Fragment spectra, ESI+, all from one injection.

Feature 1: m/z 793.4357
    85.0291 : 9 = C4H5O2+
    91.0393 : 6 = C3H7O3+
    95.0861 : 5 = C7H11+
    109.1017 : 5 = C8H13+
    141.0184 : 24 = C6H5O4+
    145.0495 : 5 = C6H9O4+
    163.0598 : 6 = C6H11O5+
    193.1594 : 8 = C13H21O+
    213.1626 : 5
    219.1744 : 9 = C15H23O+
    243.1738 : 6 = C17H23O+
    379.2988 : 9 = C27H39O+
    419.3302 : 36 = C30H43O+
    437.3411 : 100 = C30H45O2+
    549.1230 : 6
    638.9164 : 5
    746.2626 : 4
The ion is C42H65O14+. (p = 0.99). Elutes at 7.0 min.

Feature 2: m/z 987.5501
    85.0289 : 16 = C4H5O2+
    129.0548 : 10 = C6H9O3+
    147.0653 : 5 = C6H11O4+
    155.0702 : 5 = C8H11O3+
    159.0289 : 20 = C6H7O5+
    185.0445 : 17 = C8H9O5+
    203.0550 : 100 = C8H11O6+
    203.1793 : 7 = C15H23+
    217.1949 : 5 = C16H25+
    349.1127 : 6 = C14H21O10+
    423.3621 : 26 = C30H47O+
    441.3726 : 26 = C30H49O2+
The ion is C50H83O19+. (p = 0.95). Elutes at 6.9 min.

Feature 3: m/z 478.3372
    60.0452 : 28 = C2H6NO+
    206.1031 : 4 = C8H16NO5+
    224.1134 : 5 = C8H18NO6+
    280.2637 : 10 = C18H34NO+
    298.2738 : 15 = C18H36NO2+
    316.2846 : 100 = C18H38NO3+
    358.2955 : 5 = C20H40NO4+
    460.3248 : 5
    478.3386 : 41 = precursor
The ion is C24H48NO8+. Likely class: Sphingolipids. (p = 0.96). Elutes at 6.9 min.

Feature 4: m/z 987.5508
    73.0291 : 11 = C3H5O2+
    83.0497 : 14 = C5H7O+
    85.0289 : 19 = C4H5O2+
    95.0860 : 6 = C7H11+
    101.0599 : 8 = C5H9O2+
    109.1015 : 9 = C8H13+
    111.0444 : 28 = C6H7O2+
    129.0547 : 58 = C6H9O3+
    131.0706 : 8 = C6H11O3+
    135.1169 : 7 = C10H15+
    141.0181 : 27 = C6H5O4+
    155.0705 : 12 = C8H11O3+
    159.0288 : 18 = C6H7O5+
    163.0605 : 12 = C6H11O5+
    163.1481 : 6 = C12H19+
    173.0807 : 9 = C8H13O4+
    175.1484 : 6 = C13H19+
    177.1639 : 10 = C13H21+
    185.0450 : 6 = C8H9O5+
    189.1638 : 12
    191.1792 : 7 = C14H23+
    201.1639 : 8 = C15H21+
    203.0555 : 28 = C8H11O6+
    203.1794 : 23 = C15H23+
    207.1748 : 6 = C14H23O+
    215.1788 : 6 = C16H23+
    217.1951 : 13 = C16H25+
    233.1899 : 6 = C16H25O+
    247.2057 : 9 = C17H27O+
    255.0862 : 11 = C12H15O6+
    273.0956 : 6
    405.3519 : 16 = C30H45+
    423.3617 : 100 = C30H47O+
    441.3723 : 70 = C30H49O2+
    581.3812 : 8
    599.3925 : 19 = C36H55O7+
C50H83O19+; most likely C50H82O19 as [M+H]+. No structure assigned. (p = 0.94). Elutes at 6.9 min.

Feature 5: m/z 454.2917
    62.0608 : 20 = C2H8NO+
    155.0100 : 4 = C3H8O5P+
    282.2782 : 12 = C18H36NO+
    313.2738 : 100 = C19H37O3+
Level 3: LPE 16:0 | C21H44NO7P | [M+H]+. Elutes at 7.0 min.

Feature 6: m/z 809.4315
    123.0799 : 6 = C8H11O+
    133.1010 : 5 = C10H13+
    141.0186 : 7 = C6H5O4+
    144.0343 : 5
    187.1465 : 6
    189.1634 : 6
    201.1637 : 8 = C15H21+
    205.1581 : 8 = C14H21O+
    213.1640 : 6 = C16H21+
    221.1529 : 6 = C14H21O2+
    245.1915 : 14
    248.2879 : 6
    343.2000 : 6
    407.3331 : 8 = C29H43O+
    417.3154 : 19 = C30H41O+
    423.3229 : 15
    435.3257 : 100 = C30H43O2+
    453.3369 : 63 = C30H45O3+
    471.3465 : 18 = C30H47O4+
The ion is C42H65O15+. (p = 0.99). Elutes at 6.8 min.
Candidates for C42H64O15 [M+H]+, with the chance of each: CC12CC(OC1=O)C1(C)CCC3(C)C(=CCC4C5(C)CCC(OC6OC(C(=O)O)C(O)C(O)C6OC6OC(CO)C(O)C(O)C6O)C(C)(CO)C5CCC43C)C1C2: 26%; CC1(C(=O)O)CCC2(C)CCC3(C)C(=C2C1)C=CC1C2(C)CCC(OC4OC(C(=O)O)C(O)C(O)C4OC4OC(CO)C(O)C(O)C4O)C(C)(CO)C2CCC13C (in silico): 7%; not listed: 67%

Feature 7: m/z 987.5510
    73.0292 : 4 = C3H5O2+
    85.0290 : 16 = C4H5O2+
    109.1014 : 5 = C8H13+
    129.0546 : 10 = C6H9O3+
    147.0653 : 6 = C6H11O4+
    155.0701 : 5 = C8H11O3+
    159.0289 : 17 = C6H7O5+
    185.0442 : 17 = C8H9O5+
    203.0550 : 100 = C8H11O6+
    203.1792 : 8 = C15H23+
    209.1020 : 4 = C8H17O6+
    217.1955 : 5 = C16H25+
    219.1747 : 5 = C15H23O+
    349.1128 : 5 = C14H21O10+
    405.3512 : 4 = C30H45+
    423.3625 : 28 = C30H47O+
    441.3726 : 31 = C30H49O2+
The ion is C50H83O19+. (p = 0.95). Elutes at 6.9 min.

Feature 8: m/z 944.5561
    71.0498 : 21 = C4H7O+
    83.0498 : 9
    85.0289 : 75 = C4H5O2+
    95.0860 : 11
    97.0289 : 6
    109.1016 : 12 = C8H13+
    111.0444 : 24 = C6H7O2+
    123.1171 : 7
    127.0392 : 13 = C6H7O3+
    129.0547 : 56 = C6H9O3+
    137.1326 : 9
    141.0182 : 31 = C6H5O4+
    145.0497 : 15 = C6H9O4+
    147.0652 : 43 = C6H11O4+
    149.1323 : 9
    159.0288 : 16 = C6H7O5+
    163.0601 : 33 = C6H11O5+
    163.1483 : 6
    177.1638 : 22 = C13H21+
    189.1638 : 9
    191.1793 : 17 = C14H23+
    203.1793 : 15 = C15H23+
    205.1951 : 26 = C15H25+
    215.1794 : 10 = C16H23+
    217.1952 : 16 = C16H25+
    219.1749 : 6 = C15H23O+
    233.1899 : 12 = C16H25O+
    247.2058 : 7 = C17H27O+
    255.0863 : 7 = C12H15O6+
    273.0972 : 6 = C12H17O7+
    275.2365 : 8 = C19H31O+
    287.0765 : 9 = C12H15O8+
    305.0865 : 18 = C12H17O9+
    309.1179 : 12 = C12H21O9+
    407.3671 : 36 = C30H47+
    425.3776 : 100 = C30H49O+
Level 2: C48H78O17 | [M+NH4]+ | CC1OC(OC2C(OC3C(OC4CCC5(C)C(CCC6(C)C5CC=C5C7CC(C)(C)CC(O)C7(C)CCC56C)C4(C)C)OC(C(=O)O)C(O)C3O)OC(CO)C(O)C2O)C(O)C(O)C1O Isomers are not excluded. (Lipids and lipid-like molecules > Prenol lipids). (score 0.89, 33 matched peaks). Elutes at 6.9 min.

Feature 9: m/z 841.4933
    85.0289 : 8 = C4H5O2+
    159.0288 : 21 = C6H7O5+
    185.0445 : 21 = C8H9O5+
    203.0549 : 100 = C8H11O6+
    203.1794 : 6 = C15H23+
    423.3622 : 21 = C30H47O+
    441.3726 : 18 = C30H49O2+
The ion is C44H73O15+. (p = 0.98). Elutes at 6.9 min.

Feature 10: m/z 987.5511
    73.0291 : 4 = C3H5O2+
    85.0289 : 16 = C4H5O2+
    129.0547 : 10 = C6H9O3+
    147.0651 : 5 = C6H11O4+
    155.0702 : 5 = C8H11O3+
    159.0288 : 19 = C6H7O5+
    185.0444 : 18 = C8H9O5+
    203.0549 : 100 = C8H11O6+
    203.1793 : 7 = C15H23+
    217.1949 : 5 = C16H25+
    349.1127 : 6 = C14H21O10+
    405.3512 : 4 = C30H45+
    423.3620 : 26 = C30H47O+
    441.3725 : 27 = C30H49O2+
The ion is C50H83O19+. (p = 0.95). Elutes at 6.9 min.

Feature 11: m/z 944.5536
    71.0497 : 24 = C4H7O+
    83.0498 : 11
    85.0289 : 85 = C4H5O2+
    95.0860 : 18
    97.0288 : 8
    109.1015 : 14 = C8H13+
    111.0444 : 31 = C6H7O2+
    123.1171 : 12
    127.0388 : 14 = C6H7O3+
    129.0547 : 74 = C6H9O3+
    137.1323 : 11
    141.0183 : 38 = C6H5O4+
    145.0499 : 25 = C6H9O4+
    147.0650 : 48 = C6H11O4+
    149.1324 : 15
    159.0286 : 21 = C6H7O5+
    163.0601 : 14 = C6H11O5+
    163.1481 : 8
    177.1635 : 31 = C13H21+
    189.1636 : 9
    191.1796 : 18 = C14H23+
    203.1794 : 25 = C15H23+
    205.1953 : 21 = C15H25+
    215.1792 : 14 = C16H23+
    217.1951 : 18 = C16H25+
    219.1742 : 10 = C15H23O+
    233.1901 : 13 = C16H25O+
    287.0755 : 15 = C12H15O8+
    305.0858 : 18 = C12H17O9+
    309.1174 : 13 = C12H21O9+
    407.3666 : 40 = C30H47+
    423.3621 : 14
    424.3648 : 29
    425.3775 : 100 = C30H49O+
    441.3737 : 8
    442.3754 : 15
[M+NH4]+ of C48H78O17; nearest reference CC1OC(OC2C(OC3C(OC4CCC5(C)C(CCC6(C)C5CC=C5C7CC(C)(C)CC(O)C7(C)CCC56C)C4(C)C)OC(C(=O)O)C(O)C3O)OC(CO)C(O)C2O)C(O)C(O)C1O, or a close isomer. Class: Prenol lipids. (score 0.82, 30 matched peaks). Elutes at 7.0 min.

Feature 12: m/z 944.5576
    71.0499 : 20 = C4H7O+
    83.0495 : 8
    85.0289 : 76 = C4H5O2+
    95.0860 : 12
    109.1017 : 12 = C8H13+
    111.0444 : 24 = C6H7O2+
    121.1014 : 6
    123.1171 : 9
    127.0389 : 9 = C6H7O3+
    129.0547 : 63 = C6H9O3+
    137.1326 : 7
    141.0183 : 28 = C6H5O4+
    145.0496 : 14 = C6H9O4+
    147.0652 : 37 = C6H11O4+
    149.1325 : 10
    159.0288 : 18 = C6H7O5+
    163.0602 : 30 = C6H11O5+
    177.1638 : 19 = C13H21+
    189.1635 : 9
    191.1792 : 16 = C14H23+
    201.1637 : 7
    203.1794 : 15 = C15H23+
    205.1949 : 23 = C15H25+
    215.1794 : 9 = C16H23+
    217.1950 : 18 = C16H25+
    219.1745 : 7 = C15H23O+
    229.1953 : 7 = C17H25+
    233.1902 : 11 = C16H25O+
    247.2052 : 7 = C17H27O+
    287.0767 : 11 = C12H15O8+
    305.0869 : 13 = C12H17O9+
    309.1187 : 12 = C12H21O9+
    407.3667 : 35 = C30H47+
    424.3647 : 13
    425.3776 : 100 = C30H49O+
    442.3768 : 9
Level 2: C48H78O17 | [M+NH4]+ | CC1OC(OC2C(OC3C(OC4CCC5(C)C(CCC6(C)C5CC=C5C7CC(C)(C)CC(O)C7(C)CCC56C)C4(C)C)OC(C(=O)O)C(O)C3O)OC(CO)C(O)C2O)C(O)C(O)C1O Regioisomers cannot be ruled out by MS2. Compound class: Lipids and lipid-like molecules > Prenol lipids. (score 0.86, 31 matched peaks). Elutes at 7.0 min.

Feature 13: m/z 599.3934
    81.0705 : 22 = C6H9+
    95.0859 : 72 = C7H11+
    107.0856 : 29 = C8H11+
    109.1015 : 67 = C8H13+
    119.0857 : 26 = C9H11+
    121.1015 : 44 = C9H13+
    123.1171 : 31 = C9H15+
    133.1015 : 33 = C10H13+
    135.1169 : 62 = C10H15+
    137.1323 : 22 = C10H17+
    147.1169 : 35 = C11H15+
    149.1323 : 49 = C11H17+
    159.1171 : 22 = C12H15+
    161.1326 : 48 = C12H17+
    163.1482 : 45 = C12H19+
    173.1328 : 23 = C13H17+
    175.1482 : 53 = C13H19+
    177.1638 : 62 = C13H21+
    187.1491 : 29 = C14H19+
    189.1636 : 71
    191.1794 : 34 = C14H23+
    201.1637 : 41 = C15H21+
    203.1794 : 100 = C15H23+
    215.1794 : 53 = C16H23+
    217.1953 : 56 = C16H25+
    219.1746 : 22 = C15H23O+
    227.1791 : 26 = C17H23+
    229.1954 : 66 = C17H25+
    233.1899 : 26 = C16H25O+
    243.2102 : 19 = C18H27+
    247.2058 : 53 = C17H27O+
    405.3504 : 53 = C30H45+
    423.3625 : 89 = C30H47O+
    441.3727 : 19 = C30H49O2+
    581.3819 : 53 = C36H53O6+ (H2O lost)
    599.3959 : 67 = precursor
The ion is C36H55O7+. (p = 1.00). Elutes at 6.9 min.

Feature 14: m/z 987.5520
    85.0290 : 17 = C4H5O2+
    129.0547 : 11 = C6H9O3+
    147.0655 : 6 = C6H11O4+
    155.0697 : 4 = C8H11O3+
    159.0288 : 19 = C6H7O5+
    185.0444 : 16 = C8H9O5+
    203.0550 : 100 = C8H11O6+
    203.1795 : 8 = C15H23+
    209.1018 : 4 = C8H17O6+
    217.1952 : 6 = C16H25+
    349.1134 : 7 = C14H21O10+
    423.3621 : 26 = C30H47O+
    441.3727 : 28 = C30H49O2+
The ion is C50H83O19+. (p = 0.95). Elutes at 6.9 min.

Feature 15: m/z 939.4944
    71.0498 : 6 = C4H7O+
    85.0290 : 20 = C4H5O2+
    111.0442 : 4 = C6H7O2+
    111.0807 : 5 = C7H11O+
    129.0547 : 11 = C6H9O3+
    141.0182 : 14 = C6H5O4+
    147.0654 : 7 = C6H11O4+
    159.0285 : 5 = C6H7O5+
    163.0598 : 5 = C6H11O5+
    175.1479 : 5 = C13H19+
    193.1588 : 6 = C13H21O+
    205.1585 : 6 = C14H21O+
    219.1741 : 12 = C15H23O+
    231.1749 : 5 = C16H23O+
    243.1737 : 5 = C17H23O+
    269.1890 : 4
    325.2523 : 7 = C23H33O+
    379.2990 : 4 = C27H39O+
    419.3307 : 38 = C30H43O+
    437.3414 : 100 = C30H45O2+
    595.3630 : 13 = C36H51O7+
    613.3769 : 4 = C36H53O8+
The ion is C48H75O18+. (p = 0.98). Elutes at 7.0 min.

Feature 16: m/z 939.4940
    71.0499 : 6 = C4H7O+
    85.0289 : 19 = C4H5O2+
    111.0444 : 4 = C6H7O2+
    129.0547 : 11 = C6H9O3+
    141.0182 : 15 = C6H5O4+
    147.0652 : 6 = C6H11O4+
    159.0289 : 5 = C6H7O5+
    163.0601 : 5 = C6H11O5+
    177.1638 : 4 = C13H21+
    243.1741 : 6 = C17H23O+
    269.1898 : 5 = C19H25O+
    325.2519 : 5 = C23H33O+
    379.2988 : 7 = C27H39O+
    419.3307 : 36 = C30H43O+
    437.3414 : 100 = C30H45O2+
    595.3633 : 11 = C36H51O7+
The ion is C48H75O18+. (p = 0.98). Elutes at 7.0 min.

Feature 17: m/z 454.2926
    62.0609 : 20 = C2H8NO+
    155.0103 : 5 = C3H8O5P+
    282.2794 : 16 = C18H36NO+
    313.2737 : 100 = C19H37O3+
    393.2406 : 5 = C19H38O6P+ (C2H7NO lost)
    436.3340 : 4
Level 3: LPE 16:0 | C21H44NO7P | [M+H]+. Branching and the place of the chain on the backbone are not determined. Elutes at 6.8 min.

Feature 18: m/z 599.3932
    81.0706 : 27 = C6H9+
    95.0860 : 68 = C7H11+
    107.0861 : 33 = C8H11+
    109.1014 : 68 = C8H13+
    119.0857 : 23 = C9H11+
    121.1016 : 34 = C9H13+
    123.1166 : 23 = C9H15+
    133.1013 : 35 = C10H13+
    135.1167 : 50 = C10H15+
    137.1322 : 18 = C10H17+
    141.0182 : 24 = C6H5O4+
    147.1167 : 32 = C11H15+
    149.1327 : 37 = C11H17+
    159.1169 : 17 = C12H15+
    161.1327 : 40 = C12H17+
    163.1479 : 40 = C12H19+
    173.1324 : 17 = C13H17+
    175.1482 : 47 = C13H19+
    177.1636 : 54 = C13H21+
    187.1484 : 37 = C14H19+
    189.1638 : 68
    191.1791 : 39 = C14H23+
    201.1637 : 52 = C15H21+
    203.1796 : 100 = C15H23+
    215.1799 : 44 = C16H23+
    217.1952 : 56 = C16H25+
    219.1737 : 20 = C15H23O+
    227.1794 : 19 = C17H23+
    229.1951 : 64 = C17H25+
    233.1898 : 20 = C16H25O+
    247.2054 : 37 = C17H27O+
    257.2260 : 19 = C19H29+
    405.3521 : 71 = C30H45+
    423.3616 : 71 = C30H47O+
    581.3834 : 37 = C36H53O6+ (H2O lost)
    599.3951 : 82 = precursor
The ion is C36H55O7+. (p = 1.00). Elutes at 7.0 min.

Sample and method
Source: Arachis hypogaea
MS platform: Orbitrap Fusion
Study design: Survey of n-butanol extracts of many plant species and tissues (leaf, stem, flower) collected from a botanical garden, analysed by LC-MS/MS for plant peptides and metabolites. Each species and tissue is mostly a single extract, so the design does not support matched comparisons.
Setting: botanical garden, adult live plants
Study: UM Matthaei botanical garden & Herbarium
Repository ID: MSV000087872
